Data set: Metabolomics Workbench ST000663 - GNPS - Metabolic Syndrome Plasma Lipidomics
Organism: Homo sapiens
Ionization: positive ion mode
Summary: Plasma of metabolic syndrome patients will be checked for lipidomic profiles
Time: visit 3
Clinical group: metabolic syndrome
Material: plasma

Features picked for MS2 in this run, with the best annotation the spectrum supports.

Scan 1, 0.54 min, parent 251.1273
209.1179 = 100 <C12H17O3+ loss of C2H2O>
149.0225 = 50 <C8H5O3+>
233.1160 = 23 <C14H17O3+ loss of H2O>
177.0560 = 20 <C10H9O3+ loss of C4H10O>
153.0623 = 12
121.0296 = 11 <C7H5O2+>
149.0287 = 9
135.0848 = 9
65.0395 = 6 <C5H5+>
Result: Ion C14H19O4+, likely [M+H]+ of C14H18O4; structure open.

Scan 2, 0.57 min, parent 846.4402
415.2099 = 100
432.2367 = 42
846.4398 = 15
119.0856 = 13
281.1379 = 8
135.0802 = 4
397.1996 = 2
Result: Unknown.

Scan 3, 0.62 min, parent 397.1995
119.0861 = 100 <C9H11+>
397.2033 = 75 <C24H29O5+ (precursor)>
133.0649 = 13 <C9H9O+>
362.0077 = 7
149.0210 = 5
117.0693 = 5 <C9H9+>
295.1218 = 4
177.0967 = 3
171.1172 = 3
91.0580 = 3
115.0537 = 3
250.0771 = 3
199.1220 = 2
263.1328 = 2
Result: Ion formula C24H29O5+; adduct and structure open.
Ranked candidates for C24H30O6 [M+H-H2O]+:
Dimethyldibenzylidene sorbitol, Cc1ccc(C2OC3COC(c4ccc(C)c(C)c4)OC3C(C(O)CO)O2)cc1C: 0.21
Cc1ccc(C)c(C2OC3COC(c4cc(C)ccc4C)OC3C(C(O)CO)O2)c1: 0.07
none of these: 0.72

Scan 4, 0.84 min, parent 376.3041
191.1784 = 100 <C14H23+>
135.1174 = 78 <C10H15+>
376.3036 = 63 <C20H42NO5+ (precursor)>
151.0961 = 56 <C6H15O4+>
341.2686 = 25 <C20H37O4+ loss of H2O + NH3>
153.1264 = 17 <C10H17O+>
107.0850 = 14 <C8H11+>
133.0856 = 12
121.1011 = 12 <C9H13+>
209.1910 = 12
149.1330 = 12 <C11H17+>
95.0869 = 10
89.0605 = 10
109.1021 = 9 <C8H13+>
93.0714 = 9
125.0977 = 6
119.0855 = 6 <C9H11+>
253.2140 = 6
Result: Tentative composition C20H42NO5+.

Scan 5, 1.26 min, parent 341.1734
207.1012 = 100 <C12H15O3+>
133.0648 = 54 <C9H9O+>
151.0761 = 6 <C9H11O2+>
107.0864 = 4 <C8H11+>
173.1316 = 3
91.0601 = 2
105.0695 = 2
Result: Tentative composition C21H25O4+.

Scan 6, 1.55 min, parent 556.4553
521.4189 = 100 <C32H57O5+ loss of H2O + NH3>
503.4075 = 34 <C32H55O4+ loss of 2 H2O + NH3>
539.4294 = 28 <C32H59O6+ loss of NH3>
391.3553 = 12 <C26H47O2+>
415.2859 = 9
498.3435 = 9
485.3960 = 8 <C32H53O3+ loss of H9NO3>
467.3883 = 7 <C32H51O2+ loss of H11NO4>
379.2830 = 6
343.2619 = 5
556.4549 = 4 <C32H62NO6+ (precursor)>
405.3706 = 4 <C27H49O2+>
457.4041 = 4
375.3630 = 3
361.2715 = 3
526.3036 = 3
393.3734 = 3
223.1694 = 2
Result: Tentative composition C32H62NO6+.
Ranked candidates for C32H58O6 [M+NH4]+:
13,20-dioxodotriacontanedioic acid, O=C(O)CCCCCCCCCCCC(=O)CCCCCCC(=O)CCCCCCCCCCCC(=O)O: 0.34
none of these: 0.66

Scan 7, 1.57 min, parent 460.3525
443.3279 = 100 <C27H43N2O3+ loss of NH3>
460.3532 = 94 <C27H46N3O3+ (precursor)>
317.1863 = 37 <C18H25N2O3+>
316.1823 = 21
442.3254 = 8
121.0639 = 8
315.1750 = 7
89.0603 = 6
293.2379 = 5
166.0936 = 5
248.2098 = 5
211.1178 = 4
165.0899 = 4
292.2339 = 4
122.0672 = 4
133.0866 = 4
134.0907 = 4
147.0791 = 3
Result: Ion formula C27H46N3O3+; adduct and structure open.

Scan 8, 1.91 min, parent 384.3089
227.1277 = 100 <C12H19O4+>
165.0913 = 23 <C10H13O2+>
121.0653 = 20 <C8H9O+>
367.2874 = 19 <C22H39O4+ loss of NH3>
89.0618 = 6
71.0869 = 6
133.0849 = 5
85.1017 = 5 <C6H13+>
149.0251 = 4
324.1913 = 3
367.2432 = 3
209.1229 = 2
93.0730 = 2
Result: Ion C22H42NO4+, likely [M+NH4]+ of C22H38O4; structure open.
Ranked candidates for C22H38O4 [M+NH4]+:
2-[2-(2-decoxyethoxy)ethoxy]ethoxybenzene, CCCCCCCCCCOCCOCCOCCOc1ccccc1: 0.11
none of these: 0.89

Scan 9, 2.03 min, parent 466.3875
403.3558 = 100 <C27H47O2+ loss of CH5NO2>
431.3509 = 52 <C28H47O3+ loss of H2O + NH3>
413.3424 = 41 <C28H45O2+ loss of 2 H2O + NH3>
449.3633 = 27 <C28H49O4+ loss of NH3>
279.2333 = 27 <C18H31O2+>
466.3825 = 13
305.2420 = 6
385.3452 = 5 <C27H45O+ loss of CH7NO3>
389.3411 = 5 <C26H45O2+ loss of C2H7NO2>
319.2654 = 4 <C21H35O2+>
259.0126 = 4
213.0525 = 4
395.3210 = 3
163.1492 = 3
333.2825 = 3
431.0709 = 3
175.1483 = 3
161.1321 = 3
Result: Ion formula C28H52NO4+; adduct and structure open.

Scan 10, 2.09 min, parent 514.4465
451.4144 = 100 <C29H55O3+ loss of CH5NO2>
433.4029 = 80 <C29H53O2+ loss of CH7NO3>
461.3981 = 64 <C30H53O3+ loss of 2 H2O + NH3>
497.4188 = 43 <C30H57O5+ loss of NH3>
443.3867 = 34 <C30H51O2+ loss of H9NO3>
514.4470 = 30 <C30H60NO5+ (precursor)>
479.4085 = 24 <C30H55O4+ loss of H2O + NH3>
455.3111 = 20
265.2526 = 7 <C18H33O+>
337.2711 = 6
415.3944 = 6 <C29H51O+ loss of CH9NO4>
458.1492 = 6
425.3735 = 5
293.2473 = 4
349.3077 = 4
135.1163 = 3
411.2852 = 3
345.2767 = 3
Result: Ion C30H60NO5+, likely [M+NH4]+ of C30H56O5; structure open.

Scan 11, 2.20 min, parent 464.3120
464.3143 = 100 <C23H47NO6P+ (precursor)>
292.2987 = 34 <C20H38N+>
310.3101 = 18 <C20H40NO+>
446.3027 = 14 <C23H45NO5P+ loss of H2O>
298.0936 = 5
390.2856 = 4
401.3460 = 3
224.0652 = 2
446.2889 = 2
446.3158 = 2
171.1406 = 2
446.3307 = 1
429.3377 = 1
102.1292 = 1
208.0324 = 1
Result: Lipid LPE O-18:2 (C23H46NO6P, [M+H]+); chains and positions are not fixed.

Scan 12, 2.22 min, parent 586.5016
281.2489 = 100 <C18H33O2+>
551.4670 = 89 <C34H63O5+ loss of H2O + NH3>
317.2684 = 69 <C18H37O4+>
533.4572 = 66 <C34H61O4+ loss of 2 H2O + NH3>
299.2567 = 66 <C18H35O3+>
569.4783 = 66 <C34H65O6+ loss of NH3>
279.2302 = 30 <C18H31O2+>
263.2365 = 30 <C18H31O+>
586.5049 = 22 <C34H68NO6+ (precursor)>
297.2433 = 16 <C18H33O3+>
505.4556 = 15
217.1934 = 15
487.4507 = 13 <C33H59O2+ loss of CH9NO4>
245.2243 = 12
515.4481 = 12 <C34H59O3+ loss of H9NO3>
235.2054 = 10 <C16H27O+>
497.4320 = 10
289.2414 = 10
Result: Ion C34H68NO6+, likely [M+NH4]+ of C34H64O6; structure open.

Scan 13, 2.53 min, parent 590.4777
573.4502 = 100 <C36H61O5+ loss of NH3>
555.4440 = 48 <C36H59O4+ loss of H2O + NH3>
530.3785 = 23
537.4270 = 21 <C36H57O3+ loss of 2 H2O + NH3>
385.3459 = 12 <C27H45O+>
519.4186 = 10 <C36H55O2+ loss of H9NO3>
277.2213 = 9
279.2333 = 8 <C18H31O2+>
489.3285 = 8
59.0626 = 7
171.1012 = 6 <C9H15O3+>
331.2609 = 5
387.3235 = 4 <C26H43O2+>
471.3032 = 4
501.4089 = 4
385.3195 = 3
401.3450 = 3
125.0959 = 3
Result: Ion C36H64NO5+, likely [M+NH4]+ of C36H60O5; structure open.

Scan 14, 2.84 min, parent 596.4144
596.4166 = 100 <C33H58NO8+ (precursor)>
403.3569 = 100 <C27H47O2+>
561.4893 = 31
137.0592 = 29 <C8H9O2+>
543.3682 = 18 <C33H51O6+ loss of 2 H2O + NH3>
543.4657 = 10
579.4995 = 10
543.3793 = 9
468.3574 = 9
579.3806 = 7
402.0680 = 5
499.3877 = 5
141.0168 = 5
560.4629 = 5
417.3853 = 4
179.0706 = 4 <C10H11O3+>
536.3705 = 4
279.2329 = 3
Result: Ion C33H58NO8+, likely [M+NH4]+ of C33H54O8; structure open.

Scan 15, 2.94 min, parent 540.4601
505.4233 = 100 <C32H57O4+ loss of H2O + NH3>
523.4377 = 44 <C32H59O5+ loss of NH3>
487.4171 = 40 <C32H55O3+ loss of 2 H2O + NH3>
469.3994 = 38
251.2013 = 28 <C16H27O2+>
387.3286 = 26
459.4282 = 16
451.4060 = 14
540.4656 = 12 <C32H62NO5+ (precursor)>
445.4036 = 9 <C30H53O2+ loss of C2H9NO3>
225.1839 = 8 <C14H25O2+>
133.0939 = 8
189.1661 = 8
423.3866 = 7
403.3523 = 7
163.1154 = 7
263.2388 = 6 <C18H31O+>
195.1354 = 6
Result: Ion formula C32H62NO5+; adduct and structure open.

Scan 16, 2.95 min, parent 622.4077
622.4083 = 100 <C31H61NO9P+ (precursor)>
184.0739 = 28 <C5H15NO4P+>
125.0010 = 1 <C2H6O4P+>
562.3652 = 1
104.1053 = 1
Result: Ion C31H61NO9P+, likely [M]+ of C31H61NO9P; structure open.

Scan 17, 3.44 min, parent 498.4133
463.3780 = 100 <C29H51O4+ loss of H2O + NH3>
445.3647 = 48 <C29H49O3+ loss of 2 H2O + NH3>
177.0918 = 14 <C11H13O2+>
427.3560 = 12 <C29H47O2+ loss of H9NO3>
403.3563 = 9 <C27H47O2+ loss of C2H9NO3>
399.3626 = 9 <C28H47O+ loss of CH9NO4>
417.3695 = 7
481.3877 = 4
139.0740 = 2
289.2942 = 2
385.3514 = 2
Result: Ion C29H56NO5+, likely [M+NH4]+ of C29H52O5; structure open.

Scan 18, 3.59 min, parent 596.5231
561.4852 = 100 <C36H65O4+ loss of H2O + NH3>
543.4771 = 51 <C36H63O3+ loss of 2 H2O + NH3>
579.4985 = 28 <C36H67O5+ loss of NH3>
525.4650 = 22 <C36H61O2+ loss of H9NO3>
279.2316 = 6 <C18H31O2+>
515.4844 = 5 <C35H63O2+ loss of CH7NO3>
401.3339 = 4
419.3522 = 3
578.4818 = 3
507.4460 = 3
405.3656 = 3
559.7097 = 2
293.2435 = 2
Result: Tentative composition C36H70NO5+.

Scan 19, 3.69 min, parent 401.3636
109.1024 = 100 <C8H13+>
383.3528 = 95 <C24H47O3+ loss of H2O>
365.3416 = 59 <C24H45O2+ loss of 2 H2O>
289.0651 = 24
127.1114 = 14 <C8H15O+>
67.0567 = 13
239.2377 = 12 <C16H31O+>
81.0707 = 11 <C6H9+>
301.1507 = 9
341.0937 = 6
271.2025 = 4
71.0864 = 4
83.0908 = 3
149.0286 = 3
69.0753 = 3
177.1227 = 2
119.0831 = 2
185.1285 = 2
Result: Ion formula C24H49O4+; adduct and structure open.

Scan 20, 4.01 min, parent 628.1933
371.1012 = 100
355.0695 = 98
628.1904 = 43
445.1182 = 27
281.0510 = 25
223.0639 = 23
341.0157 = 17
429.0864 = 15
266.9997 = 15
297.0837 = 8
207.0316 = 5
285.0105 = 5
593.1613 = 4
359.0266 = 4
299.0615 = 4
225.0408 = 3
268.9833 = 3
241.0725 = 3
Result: Unassigned.
